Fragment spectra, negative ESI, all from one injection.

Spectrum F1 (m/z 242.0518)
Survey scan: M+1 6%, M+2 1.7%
strong (>30%): 61.9883
medium (5-30%): 128.0356 [C5H6NO3- (loss of CH6O6)] 98.0251 [C4H4NO2- (loss of C2H8O7)]
weak (<5%): 185.8943 162.8722 129.9724 78.0422 64.9388
Annotation: Ion formula probably C6H12NO9-. Confidence 0.78. tR 5.9 min. Energy setting: 77.

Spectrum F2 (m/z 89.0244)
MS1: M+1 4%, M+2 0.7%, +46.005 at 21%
strong (>30%): 89.0244 [C3H5O3- (precursor)]
medium (5-30%): 43.0189 [C2H3O- (loss of CH2O2)]
weak (<5%): 87.0088 71.0138 [C3H3O2- (loss of H2O)] 59.0138 [C2H3O2- (loss of CH2O)] 41.0033 [C2HO- (loss of CH4O2)]
Annotation: Composition C3H5O3-; not identified further. Confidence 1.00. tR 5.9 min. Energy setting: 77.

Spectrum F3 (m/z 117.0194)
strong (>30%): 73.0295 [C3H5O2- (loss of CO2)] 59.0139 [C2H3O2- (loss of C2H2O2)]
medium (5-30%): 117.0196 [C4H5O4- (precursor)] 100.0662 99.9259 71.0503 71.0140 [C3H3O2- (loss of CH2O2)] 70.9406
Annotation: Composition C4H5O4-; not identified further. Confidence 1.00. tR 5.9 min. Energy setting: 77.

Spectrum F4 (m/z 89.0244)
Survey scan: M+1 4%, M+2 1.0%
strong (>30%): 89.0244 [C3H5O3- (precursor)]
medium (5-30%): 43.0189 [C2H3O- (loss of CH2O2)]
weak (<5%): 87.0088 71.0139 [C3H3O2- (loss of H2O)] 59.0139 [C2H3O2- (loss of CH2O)] 41.0033 [C2HO- (loss of CH4O2)]
Annotation: Composition C3H5O3-; not identified further. May be an in-source fragment. Confidence 1.00. tR 6.0 min. Energy setting: 77.

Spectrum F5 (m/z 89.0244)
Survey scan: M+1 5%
strong (>30%): 89.0244 [C3H5O3- (precursor)]
medium (5-30%): 43.0189 [C2H3O- (loss of CH2O2)]
weak (<5%): 87.0088 71.0139 [C3H3O2- (loss of H2O)] 59.0139 [C2H3O2- (loss of CH2O)] 41.0033 [C2HO- (loss of CH4O2)]
Annotation: Composition C3H5O3-; not identified further. Confidence 1.00. tR 6.0 min. Energy setting: 77.

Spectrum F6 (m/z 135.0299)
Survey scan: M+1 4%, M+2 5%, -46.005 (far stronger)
strong (>30%): 135.0301 [C4H7O5- (precursor)] 75.0088 [C2H3O3- (loss of C2H4O2)]
medium (5-30%): 117.0196 [C4H5O4- (loss of H2O)] 89.0245 [C3H5O3- (loss of CH2O2)] 87.0088 [C3H3O3- (loss of CH4O2)] 72.9932 [C2HO3- (loss of C2H6O2)] 66.0098
weak (<5%): 124.1149 108.0455 108.0398 107.0503 93.0207 92.0257 88.0807 85.8700 80.9272 74.0860 71.0139 [C3H3O2- (loss of CH2O2 + H2O)] 70.0136 65.0145 59.0139 [C2H3O2- acetate or sugar cross-ring ion] 58.9775 55.0561 44.9982 43.0189 43.0058
Annotation: [M-H]- of Threonic acid (C4H8O5); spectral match. O=C(O)C(O)C(O)CO A positional isomer or stereoisomer could give the same spectrum. tR 6.1 min. Energy setting: 77.

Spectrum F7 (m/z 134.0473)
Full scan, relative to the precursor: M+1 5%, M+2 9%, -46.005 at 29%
strong (>30%): 134.0473 [C5H4N5- (precursor)]
medium (5-30%): 107.0363 [C4H3N4- (loss of HCN)]
weak (<5%): 92.0255 [C4H2N3- (loss of CH2N2)] 75.0088 72.9931 65.0145 [C3HN2- (loss of C2H3N3)] 59.0139
Annotation: Composition C5H4N5-; not identified further. Confidence 1.00. tR 6.1 min. Energy setting: 77.

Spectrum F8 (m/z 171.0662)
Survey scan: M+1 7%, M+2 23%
strong (>30%): 127.0766 [C7H11O2- (loss of CO2)]
medium (5-30%): 171.0667 [C8H11O4- (precursor)] 162.0766 156.0057 89.0245 [C3H5O3- (loss of C5H6O)] 72.9931 [C2HO3- (loss of C6H10O)] 60.0757
Annotation: Ion C8H11O4-, likely [M-H]- of C8H12O4; structure open. Confidence 0.91. tR 6.1 min. Energy setting: 77.

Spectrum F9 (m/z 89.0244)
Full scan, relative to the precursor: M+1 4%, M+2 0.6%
strong (>30%): 89.0244 [C3H5O3- (precursor)]
medium (5-30%): 43.0189 [C2H3O- (loss of CH2O2)]
weak (<5%): 87.0087 71.0139 [C3H3O2- (loss of H2O)] 59.0138 [C2H3O2- (loss of CH2O)] 41.0033 [C2HO- (loss of CH4O2)]
Annotation: Composition C3H5O3-; not identified further. Confidence 1.00. tR 6.1 min. Energy setting: 77.

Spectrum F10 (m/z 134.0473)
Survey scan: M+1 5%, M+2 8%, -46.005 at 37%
strong (>30%): 134.0473 [C5H4N5- (precursor)]
medium (5-30%): 107.0363 [C4H3N4- (loss of HCN)]
weak (<5%): 125.0980 92.0254 [C4H2N3- (loss of CH2N2)] 90.0714 75.0089 66.0098 65.0145 [C3HN2- (loss of C2H3N3)]
Annotation: Composition C5H4N5-; not identified further. Confidence 1.00. tR 6.1 min. Energy setting: 77.

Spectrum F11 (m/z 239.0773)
strong (>30%): 59.0138 [C2H3O2- (loss of C6H12O6)]
medium (5-30%): 179.0559 [C6H11O6- (loss of C2H4O2)] 161.0458 [C6H9O5- (loss of C2H6O3)] 141.0173 116.9726 87.0089 [C3H3O3- (loss of C5H12O5)] 61.9884
weak (<5%): 223.0284 117.0191 93.0990
Annotation: Composition C8H15O8-; not identified further. Likely class: Organooxygen compounds. Confidence 1.00. tR 6.1 min. Energy setting: 77.

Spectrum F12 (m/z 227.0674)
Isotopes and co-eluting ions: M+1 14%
strong (>30%): 227.0678 [C9H11N2O5- (precursor)] 186.1283 183.0777 [C8H11N2O3- (loss of CO2)] 165.0670 [C8H9N2O2- (loss of CH2O3)] 155.0827 [C7H11N2O2- (loss of C2O3)] 140.0719 [C7H10NO2- (loss of C2HNO3)] 137.0716 [C7H9N2O- (loss of C2H2O4)] 127.0516 [C5H7N2O2- (loss of C4H4O3)] 113.0359 [C4H5N2O2- (loss of C5H6O3)] 112.0771 [C6H10NO- (loss of C3HNO4)] 108.0456 [C6H6NO- (loss of C3H5NO4)] 99.0566 [C4H7N2O- (loss of C5H4O4)] 97.0409 [C4H5N2O- (loss of C5H6O4)] 96.0455 [C5H6NO- (loss of C4H5NO4)] 78.9591 74.0248 [C2H4NO2- (loss of C7H7NO3)] 59.0139 [C2H3O2- (loss of C7H8N2O3)]
Annotation: Composition C9H11N2O5-; not identified further. Likely class: Carboxylic acids and derivatives. Confidence 0.99. tR 6.2 min. Energy setting: 77.

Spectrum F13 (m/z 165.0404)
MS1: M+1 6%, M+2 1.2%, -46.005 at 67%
strong (>30%): 165.0404 [C5H9O6- (precursor)] 75.0088 [C2H3O3- (loss of C3H6O3)]
medium (5-30%): 147.0300 [C5H7O5- (loss of H2O)] 129.0194 [C5H5O4- (loss of 2 H2O)] 123.0314 121.0297 72.9931 [C2HO3- (loss of C3H8O3)] 71.0139 [C3H3O2- (loss of C2H6O4)] 59.0138 [C2H3O2- (loss of C3H6O4)] 44.9981 [CHO2- (loss of C4H8O4)]
weak (<5%): 111.0088 101.0243 95.0359 91.0401 89.0244 [C3H5O3- (loss of C2H4O3)] 87.0089 85.0295 83.0139 76.9089 69.0095 61.9884 57.0346 [C3H5O- (loss of C2H4O5)] 41.9985
Annotation: Composition C5H9O6-; not identified further. Likely class: Organooxygen compounds. Confidence 1.00. tR 6.2 min. Energy setting: 77.

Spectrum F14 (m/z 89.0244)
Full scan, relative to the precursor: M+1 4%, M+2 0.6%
strong (>30%): 89.0244 [C3H5O3- (precursor)]
medium (5-30%): 43.0189 [C2H3O- (loss of CH2O2)]
weak (<5%): 87.0088 71.0139 [C3H3O2- (loss of H2O)] 59.0139 [C2H3O2- (loss of CH2O)] 41.0033 [C2HO- (loss of CH4O2)]
Annotation: Composition C3H5O3-; not identified further. Confidence 1.00. tR 6.2 min. Energy setting: 77.

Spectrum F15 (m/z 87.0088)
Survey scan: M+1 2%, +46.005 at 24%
strong (>30%): 87.0088 [C3H3O3- (precursor)]
medium (5-30%): 41.0033 [C2HO- (loss of CH2O2)]
weak (<5%): 43.0536 41.9985
Annotation: Composition C3H3O3-; not identified further. Confidence 1.00. tR 6.2 min. Energy setting: 77.

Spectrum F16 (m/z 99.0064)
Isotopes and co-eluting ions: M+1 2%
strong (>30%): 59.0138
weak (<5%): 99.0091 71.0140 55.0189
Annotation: Composition C4H3O3-; not identified further. Confidence 0.91. tR 6.2 min. Energy setting: 77.

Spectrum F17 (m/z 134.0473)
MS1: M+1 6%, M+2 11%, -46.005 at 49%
strong (>30%): 134.0473 [C5H4N5- (precursor)]
medium (5-30%): 107.0364 [C4H3N4- (loss of HCN)]
weak (<5%): 113.8761 109.0305 102.9947 92.0254 [C4H2N3- (loss of CH2N2)] 75.0088 65.0145 [C3HN2- (loss of C2H3N3)] 42.9087
Annotation: Composition C5H4N5-; not identified further. Confidence 1.00. tR 6.2 min. Energy setting: 77.

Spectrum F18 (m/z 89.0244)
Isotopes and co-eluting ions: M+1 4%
strong (>30%): 89.0244 [C3H5O3- (precursor)]
medium (5-30%): 43.0189 [C2H3O- (loss of CH2O2)]
weak (<5%): 87.0087 71.0138 [C3H3O2- (loss of H2O)] 59.0138 [C2H3O2- (loss of CH2O)] 41.0033 [C2HO- (loss of CH4O2)]
Annotation: Composition C3H5O3-; not identified further. Confidence 1.00. tR 6.3 min. Energy setting: 77.

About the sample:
Organism: Mus musculus
MS platform: Thermo orbitrap exploris 240
Preparation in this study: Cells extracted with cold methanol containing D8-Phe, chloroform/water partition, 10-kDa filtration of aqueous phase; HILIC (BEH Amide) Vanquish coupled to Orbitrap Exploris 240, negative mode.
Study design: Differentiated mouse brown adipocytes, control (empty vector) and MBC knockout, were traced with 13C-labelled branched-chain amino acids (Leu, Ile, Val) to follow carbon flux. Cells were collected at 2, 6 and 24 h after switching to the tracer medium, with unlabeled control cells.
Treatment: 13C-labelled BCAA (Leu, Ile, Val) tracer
Time: 24 h
Genotype: MBC knockout
Material: differentiated brown adipocytes
Project: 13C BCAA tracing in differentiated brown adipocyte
